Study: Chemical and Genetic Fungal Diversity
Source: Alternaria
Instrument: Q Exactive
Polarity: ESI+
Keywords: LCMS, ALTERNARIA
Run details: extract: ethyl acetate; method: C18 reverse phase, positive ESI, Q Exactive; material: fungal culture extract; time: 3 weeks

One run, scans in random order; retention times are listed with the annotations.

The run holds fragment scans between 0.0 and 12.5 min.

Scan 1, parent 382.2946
56.0497[9] [C3H6N+]|74.0599[35] [C3H8NO+]|81.0697[15] [C6H9+]|95.0853[9] [C7H11+]|102.0548[37] [C4H8NO2+]
109.1011[8] [C8H13+]|120.0653[100] [C4H10NO3+]|314.1745[8]|341.1364[15]|341.2051[22]
Call: Ion formula C22H40NO4+; adduct and structure open. Confidence 1.00. Retention time: 425 s.

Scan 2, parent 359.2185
86.0599[4]|121.0646[3]|172.0603[3]|272.0799[10]|290.0903[3]
295.0960[5]|299.1974[100] [C18H28NaO2+ loss of C2H4O2]|300.2008[11]|319.2236[4]|359.2183[38] [precursor]
Call: Likely formula C20H32O4 ([M+Na]+, ion C20H32NaO4+). Confidence 0.97. Retention time: 424 s.
Chance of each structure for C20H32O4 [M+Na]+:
  8-acetyloxyoctadeca-9,12,15-trienoic acid, CCC=CCC=CCC=CC(CCCCCCC(=O)O)OC(C)=O 0.15
  CC(=O)OC1(C)CCC2C3CCC(CC(=O)O)C(C)C3CCC21C 0.08
  9-acetyloxyoctadeca-10,12,15-trienoic acid, CCC=CCC=CC=CC(CCCCCCCC(=O)O)OC(C)=O 0.08
  CC(=O)OC1CC(C)C2(CCCC(=O)O2)C2(C)CCCC(C)(C)C12 0.04
  other 0.65

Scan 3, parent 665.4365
135.0803[2]|184.0727[2]|191.1059[1]|254.0655[2]|335.2186[1]
525.3902[82] [C32H54NaO4+]|526.3936[17]|665.4373[100] [precursor]
Call: Ion formula C39H62NaO7+; adduct and structure open. This ion alone may not settle the call. Confidence 0.94. Retention time: 448 s.

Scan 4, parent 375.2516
69.0698[33] [C5H9+]|95.0854[25] [C7H11+]|109.1010[60] [C8H13+]|123.0438[30] [C7H7O2+]|125.0594[25] [C7H9O2+]
153.0543[41] [C8H9O3+]|189.1634[52] [C14H21+]|311.1996[25] [C21H27O2+ loss of C2H8O2]|325.2153[29] [C22H29O2+ loss of CH6O2]|375.2503[100] [precursor]
Call: Ion formula C23H35O4+; adduct and structure open. Confidence 0.99. Retention time: 414 s.

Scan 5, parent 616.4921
67.0542[47] [C5H7+]|69.0698[23] [C5H9+]|81.0697[70] [C6H9+]|95.0853[57] [C7H11+]|109.1010[36] [C8H13+]
121.1010[22]|277.2156[35] [C18H29O2+]|336.2523[30] [C20H34NO3+]|338.2679[28] [C20H36NO3+]|616.4921[100] [precursor]
Call: Tentative composition C38H66NO5+. Confidence 0.81. Retention time: 625 s.

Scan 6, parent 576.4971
57.0701[52] [C4H9+]|67.0542[67] [C5H7+]|69.0698[37] [C5H9+]|71.0854[29] [C5H11+]|81.0697[93] [C6H9+]
83.0854[34] [C6H11+]|95.0853[100] [C7H11+]|109.1008[64] [C8H13+]|123.1163[40] [C9H15+]|576.5010[32] [precursor]
Call: Likely formula C36H62O4 ([M+NH4]+, ion C36H66NO4+). Confidence 0.81. Retention time: 685 s.

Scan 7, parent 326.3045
57.0701[8] [C4H9+]|62.0602[18] [C2H8NO+]|71.0855[6] [C5H11+]|81.0697[4] [C6H9+]|85.1010[4] [C6H13+]
88.0755[100] [C4H10NO+]|95.0853[5] [C7H11+]|284.2941[11]|285.2973[4]|326.3045[79] [precursor]
Call: Level 3: related to the [M+H]+ ion of Palmitoylethanolamide, CCCCCCCCCCCCCCCC(=O)NCCO, with +C2H2 (+26.0157 Da). Likely C20H39NO2, observed as [M+H]+. Treat the relationship as a lead only. Retention time: 508 s.

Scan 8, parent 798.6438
81.0698[9] [C6H9+]|136.0617[12]|136.0866[27]|137.0818[12]|184.0733[12] [C9H12O4+•]
250.2517[9] [C17H32N+]|262.2524[100] [C18H32N+]|263.2560[10]|280.2628[9] [C18H34NO+]|600.5696[20] [C40H74NO2+]
Call: Likely formula C46H87NO9 ([M+H]+, ion C46H88NO9+). Class: Sphingolipids. Confidence 0.98. Retention time: 679 s.

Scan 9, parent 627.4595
81.0697[60] [C6H9+]|95.0854[56] [C7H11+]|109.1010[84] [C8H13+]|119.0853[50] [C9H11+]|123.0438[64] [C7H7O2+]
147.1167[37] [C11H15+]|189.1636[40] [C14H21+]|329.2101[100] [C21H29O3+]|347.2207[40] [C21H31O4+]|627.4575[38] [precursor]
Call: Tentative composition C39H63O6+. Confidence 0.81. Retention time: 572 s.

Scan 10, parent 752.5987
67.0542[5] [C5H7+]|81.0698[5] [C6H9+]|94.0649[5] [C6H8N+]|95.0853[5] [C7H11+]|250.2525[7] [C17H32N+]
262.2523[100] [C18H32N+]|263.2560[12]|280.2628[7] [C18H34NO+]|572.5381[15] [C38H70NO2+]|574.5530[4] [C38H72NO2+]
Call: Tentative composition C44H82NO8+. Class: Sphingolipids. Confidence 0.81. Retention time: 635 s.

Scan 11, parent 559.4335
81.0697[100] [C6H9+]|95.0854[92] [C7H11+]|107.0853[58] [C8H11+]|109.1010[69] [C8H13+]|121.1009[63]
123.0438[87] [C7H7O2+]|135.1166[61] [C10H15+]|191.1791[49] [C14H23+]|349.2363[59] [C21H33O4+]|559.4350[72] [precursor]
Call: Ion formula C35H59O5+; adduct and structure open. Confidence 0.99. Retention time: 617 s.

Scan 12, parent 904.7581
67.0542[76] [C5H7+]|71.0854[45] [C5H11+]|81.0698[100] [C6H9+]|93.0697[42] [C7H9+]|95.0853[98] [C7H11+]
109.1010[55] [C8H13+]|277.2155[64] [C18H29O2+]|575.5009[89] [C37H67O4+]|589.4808[45] [C37H65O5+]|613.4796[64]
Call: Ion formula C55H102NO8+; adduct and structure open. Confidence 0.96. Retention time: 701 s.

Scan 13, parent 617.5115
67.0542[41] [C5H7+]|81.0697[59] [C6H9+]|93.0697[26] [C7H9+]|95.0853[60] [C7H11+]|109.1010[33] [C8H13+]
121.1010[31]|135.1166[22] [C10H15+]|261.2206[31] [C18H29O+]|339.2879[29] [C21H39O3+]|617.5188[100] [precursor]
Call: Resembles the [M+H]+ spectrum of DG 36:6 (m/z 613.4827); the precursor differs by +H4. Likely C39H68O5, observed as [M+H]+. The formula is firmer than the structure. Retention time: 536 s.

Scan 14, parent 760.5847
82.0649[4]|86.0962[8] [C5H12N+]|97.0759[12]|98.0601[5] [C5H8NO+]|98.0711[5]
98.0962[4]|99.0551[8]|99.0915[16]|184.0730[100] [C5H15NO4P+]|185.0766[3]
Call: phosphatidylcholine; PC 34:1; C42H82NO8P; [M+H]+. Retention time: 679 s.

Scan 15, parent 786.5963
60.0809[2]|67.0543[2]|83.0602[2]|86.0962[11] [C5H12N+]|109.1011[2]
124.0867[18]|124.9994[4] [C2H6O4P+]|184.0730[100] [C5H15NO4P+]|185.0768[3]|495.2639[2]
Call: phosphatidylcholine; PC 36:2; C44H84NO8P; [M+H]+. Sum composition; the individual chains are not resolved. Retention time: 680 s.

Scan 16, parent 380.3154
55.0545[6] [C4H7+]|69.0698[15] [C5H9+]|72.0807[100] [C4H10N+]|81.0698[8] [C6H9+]|83.0854[6] [C6H11+]
91.0541[9] [C7H7+]|95.0854[8] [C7H11+]|118.0860[91] [C5H12NO2+]|132.0806[16] [C9H10N+]|334.3094[7] [C22H40NO+ loss of CH2O2]
Call: Likely formula C23H41NO3 ([M+H]+, ion C23H42NO3+). Class: Carboxylic acids and derivatives. Confidence 0.95. Retention time: 470 s.

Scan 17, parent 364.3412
57.0701[26] [C4H9+]|69.0698[25] [C5H9+]|71.0855[32] [C5H11+]|89.0595[100]|133.0857[30]
151.0961[81] [C6H15O4+]|168.1016[19]|198.1122[94]|329.2099[29]|347.3145[26] [C20H43O4+ loss of NH3]
Call: Likely formula C20H42O4 ([M+NH4]+, ion C20H46NO4+). Confidence 0.93. Retention time: 488 s.
Chance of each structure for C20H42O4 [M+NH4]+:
  2-[2-(2-tetradecoxyethoxy)ethoxy]ethanol, CCCCCCCCCCCCCCOCCOCCOCCO 0.44
  other 0.56

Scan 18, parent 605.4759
81.0698[88] [C6H9+]|95.0853[100] [C7H11+]|109.1009[68] [C8H13+]|121.1007[55]|123.0438[79] [C7H7O2+]
135.1167[57] [C10H15+]|191.1788[50] [C14H23+]|331.2254[49] [C21H31O3+]|349.2364[69] [C21H33O4+]|587.4648[66] [C37H63O5+ loss of H2O]
Call: Likely formula C37H64O6 ([M+H]+, ion C37H65O6+). Class: Prenol lipids. Confidence 0.95. Retention time: 612 s.

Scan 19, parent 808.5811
69.0698[7] [C5H9+]|81.0697[7] [C6H9+]|86.0962[42] [C5H12N+]|95.0853[9] [C7H11+]|146.9814[100] [C2H5NaO4P+]
603.5328[9]|625.5140[26]|626.5173[7]|749.5052[19]|808.5801[23] [precursor]
Call: Ion formula C44H84NNaO8P+; adduct and structure open. Confidence 0.99. Retention time: 724 s.

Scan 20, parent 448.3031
109.0646[24] [C7H9O+]|109.1010[66] [C8H13+]|137.0596[39] [C8H9O2+]|155.0701[19] [C8H11O3+]|163.0751[22] [C10H11O2+]
201.1635[39] [C15H21+]|235.1323[16] [C14H19O3+]|336.0031[17]|343.2259[100] [C22H31O3+]|392.0656[83]
Call: Likely formula C26H38O5 ([M+NH4]+, ion C26H42NO5+). Class: Prenol lipids. Confidence 0.98. Retention time: 399 s.

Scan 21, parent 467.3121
57.0701[9] [C4H9+]|67.0542[12] [C5H7+]|81.0697[10] [C6H9+]|83.0854[10] [C6H11+]|95.0854[10] [C7H11+]
109.1010[20] [C8H13+]|309.2784[10] [C20H37O2+]|366.3357[18]|391.2986[19] [C28H39O+ loss of H5NaO3]|467.3134[100] [precursor]
Call: Ion formula C28H44NaO4+; adduct and structure open. This ion alone may not settle the call. Confidence 0.94. Retention time: 447 s.
